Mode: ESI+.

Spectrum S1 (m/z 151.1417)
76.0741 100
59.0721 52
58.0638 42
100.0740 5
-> Fragment formulas: 76.0741 C3H10NO+, 58.0638 C3H8N+. The ion is C6H19N2O2+. Class: Organonitrogen compounds. Eluted at 5.3 min.

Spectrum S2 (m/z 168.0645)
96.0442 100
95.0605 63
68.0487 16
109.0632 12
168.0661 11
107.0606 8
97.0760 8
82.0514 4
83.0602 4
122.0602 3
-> Main product ions: 109.0632 C7H9O+, 96.0442 C5H6NO+, 68.0487 C4H6N+. The ion is C8H10NO3+. Eluted at 5.3 min.
Ranked candidates: 3-(3-hydroxypyridin-1-ium-1-yl)propanoate, O=C(O)CC[n+]1cccc(O)c1 as [M]+ 9%; 3-(2-formylpyrrol-1-yl)propanoic acid, O=Cc1cccn1CCC(=O)O as [M+H]+ 3%; not listed 88%

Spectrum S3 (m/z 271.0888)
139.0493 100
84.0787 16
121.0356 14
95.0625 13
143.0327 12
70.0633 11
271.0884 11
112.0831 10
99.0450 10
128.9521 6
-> C11H15N2O6+; most likely C11H14N2O6 as [M+H]+. No structure assigned. Eluted at 5.3 min.
Ranked candidates for C11H14N2O6 [M+H]+: Clitidine, N=c1ccn(C2OC(CO)C(O)C2O)cc1C(=O)O 16%; not listed 84%

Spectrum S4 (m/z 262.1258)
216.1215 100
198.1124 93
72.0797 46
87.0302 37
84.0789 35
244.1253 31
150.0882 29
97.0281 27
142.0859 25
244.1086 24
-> The ion is C11H20NO6+. Class: Carboxylic acids and derivatives. Eluted at 5.3 min.
Ranked candidates for C11H21NO7 [M+H-H2O]+: N-(1-Deoxy-1-fructosyl)valine, CC(C)C(NCC1(O)OC(CO)C(O)C1O)C(=O)O 14%; CC(C)C(NCC(=O)C(O)C(O)C(O)CO)C(=O)O 10%; N-(1-deoxy-fructopyranos-1-yl)-valine betaine, CC(C)C(NCC1(O)OCC(O)C(O)C1O)C(=O)O 4%; not listed 72%

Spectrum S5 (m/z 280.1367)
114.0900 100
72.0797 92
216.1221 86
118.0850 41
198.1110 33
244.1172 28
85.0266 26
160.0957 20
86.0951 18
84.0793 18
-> Peaks explained: 216.1221 C10H18NO4+, 114.0900 C6H12NO+, 72.0797 C4H10N+. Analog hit: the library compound | CC(C)(C)C(N)C(=O)OCC(=O)C(O)C(O)C(O)CO | [M+H]+ | delta -14.0157 | -CH2. Formula C11H21NO7, [M+H]+. The scaffold is a hypothesis. Eluted at 5.3 min.

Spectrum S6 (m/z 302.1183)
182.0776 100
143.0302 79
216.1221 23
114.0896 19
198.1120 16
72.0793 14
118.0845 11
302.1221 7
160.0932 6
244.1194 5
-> C11H21NNaO7+; most likely C11H21NO7 as [M+Na]+. No structure assigned. Eluted at 5.3 min.

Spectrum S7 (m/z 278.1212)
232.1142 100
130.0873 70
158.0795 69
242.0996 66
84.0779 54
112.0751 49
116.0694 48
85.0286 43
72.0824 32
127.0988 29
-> Assigned ions: 242.0996 C11H16NO5+, 232.1142 C10H18NO5+, 158.0795 C7H12NO3+, 130.0873 C6H12NO2+. The ion is C11H20NO7+. Class: Carboxylic acids and derivatives. Eluted at 5.4 min.
Ranked candidates: CC(C)C(NC(=O)C(O)C(O)C(O)C(O)CO)C(=O)O as [M+H-H2O]+ 7%; CC(C)C(N=CC1(O)OCC(O)C(O)C1O)C(=O)O as [M+H]+ 5%; not listed 88%

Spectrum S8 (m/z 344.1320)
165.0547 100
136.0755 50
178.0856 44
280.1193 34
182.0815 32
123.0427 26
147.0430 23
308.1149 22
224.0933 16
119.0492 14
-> Main product ions: 280.1193 C14H18NO5+, 182.0815 C9H12NO3+, 178.0856 C10H12NO2+, 165.0547 C9H9O3+, 136.0755 C8H10NO+, 123.0427 C7H7O2+. C15H22NO8+; most likely C15H21NO8 as [M+H]+. No structure assigned. Class: Carboxylic acids and derivatives. Eluted at 5.4 min.
Ranked candidates for C15H21NO8 [M+H]+: O=C(O)C(Cc1ccc(O)cc1)NC1OC(CO)C(O)C(O)C1O 10%; N-Fructosyl tyrosine, O=C(O)C(Cc1ccc(O)cc1)NCC1(O)OC(CO)C(O)C1O 8%; N-(1-deoxy-fructopyranos-1-yl)-tyrosine betaine, O=C(O)C(Cc1ccc(O)cc1)NCC1(O)OCC(O)C(O)C1O 8%; O=C(O)C(Cc1ccc(O)cc1)NC1(CO)OC(CO)C(O)C1O 5%; O=CC(NC(Cc1ccc(O)cc1)C(=O)O)C(O)C(O)C(O)CO (in silico) 3%; not listed 66%

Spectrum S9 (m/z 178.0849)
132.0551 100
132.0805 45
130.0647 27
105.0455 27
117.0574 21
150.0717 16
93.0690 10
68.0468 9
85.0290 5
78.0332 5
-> Fragment formulas: 132.0805 C9H10N+, 130.0647 C9H8N+, 93.0690 C7H9+, 85.0290 C4H5O2+, 78.0332 C5H4N+. The ion is C10H12NO2+. Eluted at 5.4 min.

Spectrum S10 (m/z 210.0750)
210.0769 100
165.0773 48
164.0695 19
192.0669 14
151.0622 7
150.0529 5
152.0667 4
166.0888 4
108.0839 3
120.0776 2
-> The ion is C10H12NO4+. Eluted at 5.4 min.

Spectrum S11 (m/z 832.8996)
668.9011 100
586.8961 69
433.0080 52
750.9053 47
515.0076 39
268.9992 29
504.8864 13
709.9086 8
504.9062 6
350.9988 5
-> Unknown. Eluted at 5.5 min.

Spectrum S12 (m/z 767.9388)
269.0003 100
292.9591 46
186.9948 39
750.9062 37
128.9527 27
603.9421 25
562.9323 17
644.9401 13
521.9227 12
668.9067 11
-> No annotation. Eluted at 5.5 min.

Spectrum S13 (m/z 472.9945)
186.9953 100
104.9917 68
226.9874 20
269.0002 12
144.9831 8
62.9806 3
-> No confident match or formula. Eluted at 5.5 min.

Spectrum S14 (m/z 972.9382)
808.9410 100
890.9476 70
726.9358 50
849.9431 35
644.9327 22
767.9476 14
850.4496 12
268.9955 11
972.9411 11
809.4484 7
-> Not annotated. Eluted at 5.6 min.

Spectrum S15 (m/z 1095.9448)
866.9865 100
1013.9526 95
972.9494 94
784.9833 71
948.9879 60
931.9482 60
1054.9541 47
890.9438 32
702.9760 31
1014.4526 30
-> Unknown. Eluted at 5.6 min.

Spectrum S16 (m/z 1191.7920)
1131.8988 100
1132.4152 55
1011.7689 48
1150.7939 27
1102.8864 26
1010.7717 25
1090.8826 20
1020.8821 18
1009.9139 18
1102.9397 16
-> Not annotated. Eluted at 5.7 min.

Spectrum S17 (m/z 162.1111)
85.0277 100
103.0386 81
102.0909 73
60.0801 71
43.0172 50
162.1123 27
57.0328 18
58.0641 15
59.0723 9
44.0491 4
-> The ion is C7H16NO3+. Class: Organonitrogen compounds. Eluted at 5.7 min.

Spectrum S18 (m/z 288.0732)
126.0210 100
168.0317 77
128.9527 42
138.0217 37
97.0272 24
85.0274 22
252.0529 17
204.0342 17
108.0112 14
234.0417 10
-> C8H18NO8S+; most likely C8H17NO8S as [M+H]+. No structure assigned. Eluted at 5.7 min.
Ranked candidates for C8H17NO8S [M+H]+: O=C(CNCCS(=O)(=O)O)C(O)C(O)C(O)CO 24%; O=CC(NCCS(=O)(=O)O)C(O)C(O)C(O)CO (in silico) 12%; not listed 64%

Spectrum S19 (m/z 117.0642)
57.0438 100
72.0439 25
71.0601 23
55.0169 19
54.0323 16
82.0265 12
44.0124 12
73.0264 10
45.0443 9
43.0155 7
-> C4H9N2O2+; most likely C4H8N2O2 as [M+H]+. No structure assigned. Class: Carboxylic acids and derivatives. Eluted at 5.7 min.
Ranked candidates for C4H8N2O2 [M+H]+: 3-(aminomethylideneamino)propanoic acid, NC=NCCC(=O)O 41%; 5,5-diaminooxolan-2-one, NC1(N)CCC(=O)O1 4%; 4,4-diaminobut-3-enoic acid, NC(N)=CCC(=O)O 4%; 4,6-dihydro-1H-pyrimidine-5,5-diol, OC1(O)CN=CNC1 4%; not listed 47%

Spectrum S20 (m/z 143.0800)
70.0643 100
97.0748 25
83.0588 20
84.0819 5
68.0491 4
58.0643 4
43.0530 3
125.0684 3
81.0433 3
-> C6H11N2O2+; most likely C6H10N2O2 as [M+H]+. No structure assigned. Class: Carboxylic acids and derivatives. Eluted at 5.8 min.
Ranked candidates for C6H10N2O2 [M+H]+: N=CN1CCCC1C(=O)O (in silico) 14%; 4,5,6,7-tetrahydro-1H-1,3-diazepine-7-carboxylic acid, O=C(O)C1CCCN=CN1 4%; 1-methyl-5,6-dihydro-4H-pyrimidine-4-carboxylic acid, CN1C=NC(C(=O)O)CC1 3%; not listed 79%

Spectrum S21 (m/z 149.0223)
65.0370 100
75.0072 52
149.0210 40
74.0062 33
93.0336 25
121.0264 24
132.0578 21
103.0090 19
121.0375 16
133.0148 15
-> Fragments: 121.0264 C7H5O2+, 93.0336 C6H5O+, 65.0370 C5H5+. The ion is C8H5O3+. Possibly formed in the source. Eluted at 5.8 min.

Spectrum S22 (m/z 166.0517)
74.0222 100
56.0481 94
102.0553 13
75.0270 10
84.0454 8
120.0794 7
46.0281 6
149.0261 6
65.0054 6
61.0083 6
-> Methionine sulfoxide, C5H11NO3S, [M+H]+, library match (level 2). SMILES C[S+]([O-])CCC(N)C(=O)O. Belongs to Carboxylic acids and derivatives. Eluted at 5.8 min.

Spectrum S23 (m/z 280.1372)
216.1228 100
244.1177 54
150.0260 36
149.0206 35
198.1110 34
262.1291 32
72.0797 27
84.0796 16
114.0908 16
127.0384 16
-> C11H22NO7+; most likely C11H21NO7 as [M+H]+. No structure assigned. Class: Carboxylic acids and derivatives. Eluted at 5.8 min.
Ranked candidates for C11H21NO7 [M+H]+: CC(C)C(NCC(=O)C(O)C(O)C(O)CO)C(=O)O 22%; N-(1-Deoxy-1-fructosyl)valine, CC(C)C(NCC1(O)OC(CO)C(O)C1O)C(=O)O 20%; N-(1-deoxy-fructopyranos-1-yl)-valine betaine, CC(C)C(NCC1(O)OCC(O)C(O)C1O)C(=O)O 19%; CC(C)C(NC(C=O)C(O)C(O)C(O)CO)C(=O)O 8%; not listed 31%

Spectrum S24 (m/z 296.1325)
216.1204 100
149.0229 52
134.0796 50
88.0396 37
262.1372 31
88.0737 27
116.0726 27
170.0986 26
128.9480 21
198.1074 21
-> The ion is C11H22NO8+. Another ion of the same compound would help confirm this. Eluted at 5.8 min.

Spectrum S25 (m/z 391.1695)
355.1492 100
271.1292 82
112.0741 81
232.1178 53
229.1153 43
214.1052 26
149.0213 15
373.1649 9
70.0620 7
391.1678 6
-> C16H27N2O9+; most likely C16H26N2O9 as [M+H]+. No structure assigned. Class: Carboxylic acids and derivatives. Eluted at 5.8 min.
Ranked candidates for C16H26N2O9 [M+H]+: O=C(CN1CCCC1C(=O)N1CC(O)CC1C(=O)O)C(O)C(O)C(O)CO (in silico) 15%; not listed 85%

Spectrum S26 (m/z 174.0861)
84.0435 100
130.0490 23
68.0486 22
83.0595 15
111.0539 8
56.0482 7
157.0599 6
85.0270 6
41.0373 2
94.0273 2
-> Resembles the [M+H]+ spectrum of Glycyl-L-glutamine (NCC(=O)NC(CCC(N)=O)C(=O)O, m/z 204.0979); the precursor differs by -CH2O. So [M+H]+ of C6H11N3O3. The formula is firmer than the structure. Eluted at 5.8 min.

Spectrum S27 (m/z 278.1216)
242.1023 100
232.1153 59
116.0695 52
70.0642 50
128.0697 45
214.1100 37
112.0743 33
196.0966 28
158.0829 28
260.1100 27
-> C11H20NO7+; most likely C11H19NO7 as [M+H]+. No structure assigned. Class: Carboxylic acids and derivatives. Eluted at 5.8 min.
Ranked candidates for C11H19NO7 [M+H]+: O=C(O)C1CCCN1CC1(O)OCC(O)C(O)C1O 9%; N-(1-Deoxy-1-fructosyl)proline, O=C(O)C1CCCN1CC1(O)OC(CO)C(O)C1O 7%; O=C(O)C1CCCN1C1C(O)OC(CO)C(O)C1O 4%; O=CC(O)C(O)C(O)C(O)CN1CCCC1C(=O)O (in silico) 3%; not listed 77%

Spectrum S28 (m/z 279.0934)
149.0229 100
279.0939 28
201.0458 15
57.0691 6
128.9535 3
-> The ion is C11H16N2NaO5+. Another ion of the same compound would help confirm this. Eluted at 5.8 min.

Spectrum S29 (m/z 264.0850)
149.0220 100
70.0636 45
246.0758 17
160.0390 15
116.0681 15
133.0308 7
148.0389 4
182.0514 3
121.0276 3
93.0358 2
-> C13H14NO5+; most likely C13H13NO5 as [M+H]+. No structure assigned. Class: Carboxylic acids and derivatives. Eluted at 5.8 min.
Ranked candidates for C13H13NO5 [M+H]+: O=C(O)c1ccccc1C(=O)N1CCCC1C(=O)O (in silico) 22%; not listed 78%

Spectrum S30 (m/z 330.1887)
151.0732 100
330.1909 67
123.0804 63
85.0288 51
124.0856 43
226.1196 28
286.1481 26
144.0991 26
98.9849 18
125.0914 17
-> Fragments are those of a acylcarnitine. Mass fits CAR 9:2;O2, C16H27NO6, as [M+H]+. Eluted at 5.8 min.

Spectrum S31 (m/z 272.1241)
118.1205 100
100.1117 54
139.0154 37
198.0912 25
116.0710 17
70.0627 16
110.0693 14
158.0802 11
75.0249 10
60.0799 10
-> Peaks explained: 158.0802 C7H12NO3+, 118.1205 C6H16NO+, 116.0710 C5H10NO2+, 100.1117 C6H14N+, 60.0799 C3H10N+. Ion C11H23KNO4+; neutral C11H23NO4, RDBE 1; structure open. Eluted at 5.9 min.

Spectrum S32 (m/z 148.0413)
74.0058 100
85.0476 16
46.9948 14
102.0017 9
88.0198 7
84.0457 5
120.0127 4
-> The ion is C5H10NO2S+. Class: Carboxylic acids and derivatives. Eluted at 5.9 min.

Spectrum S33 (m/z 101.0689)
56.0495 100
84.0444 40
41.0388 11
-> Fragments: 84.0444 C4H6NO+, 56.0495 C3H6N+, 41.0388 C3H5+. The ion is C4H9N2O+. Eluted at 5.9 min.

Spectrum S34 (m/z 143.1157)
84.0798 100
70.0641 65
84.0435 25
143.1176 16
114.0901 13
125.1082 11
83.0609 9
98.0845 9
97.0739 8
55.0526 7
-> C7H15N2O+; most likely C7H14N2O as [M+H]+. No structure assigned. Eluted at 5.9 min.

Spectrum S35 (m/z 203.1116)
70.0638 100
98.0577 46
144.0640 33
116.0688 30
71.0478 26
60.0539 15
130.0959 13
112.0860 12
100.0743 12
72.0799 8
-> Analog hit: Arg-C5:0 | CCCCC(=O)NC(CCCNC(=N)N)C(=O)O | [M+H]+ | delta -56.0626 | -C4H8. That gives C7H14N4O3 ([M+H]+). The formula is firmer than the structure. Eluted at 5.9 min.

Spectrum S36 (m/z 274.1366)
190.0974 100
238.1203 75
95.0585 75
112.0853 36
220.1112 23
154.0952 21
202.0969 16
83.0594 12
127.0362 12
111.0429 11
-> C11H20N3O5+; most likely C11H19N3O5 as [M+H]+. No structure assigned. Eluted at 5.9 min.
Ranked candidates for C11H19N3O5 [M+H]+: O=CC(NCCc1c[nH]cn1)C(O)C(O)C(O)CO (in silico) 8%; O=C(CNCCc1cnc[nH]1)C(O)C(O)C(O)CO (in silico) 5%; not listed 87%

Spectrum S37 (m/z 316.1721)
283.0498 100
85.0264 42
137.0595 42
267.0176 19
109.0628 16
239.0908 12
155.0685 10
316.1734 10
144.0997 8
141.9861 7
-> Assigned ions: 137.0595 C8H9O2+, 109.0628 C7H9O+, 85.0264 C4H5O2+. [M+H]+ of CAR 8:2;O2, C15H25NO6 (rule-based lipid annotation). The places of the oxygens and of any double bond are not determined. Eluted at 5.9 min.

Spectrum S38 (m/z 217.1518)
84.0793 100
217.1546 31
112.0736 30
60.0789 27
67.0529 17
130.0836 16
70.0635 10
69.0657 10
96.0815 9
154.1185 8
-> C10H21N2O3+; most likely C10H20N2O3 as [M+H]+. No structure assigned. Class: Carboxylic acids and derivatives. Eluted at 5.9 min.

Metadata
Study design: Metabolites in vinegar were profiled by UPLC-QTOF-MS.
Preparation in this study: UPLC-QTOF-MS of vinegar, positive mode.
Sample metadata: method: positive mode UPLC-QTOF; run type: pooled QC
Study: Analysis of metabolites in vinegar using UPLC-Qtof-MS
Repository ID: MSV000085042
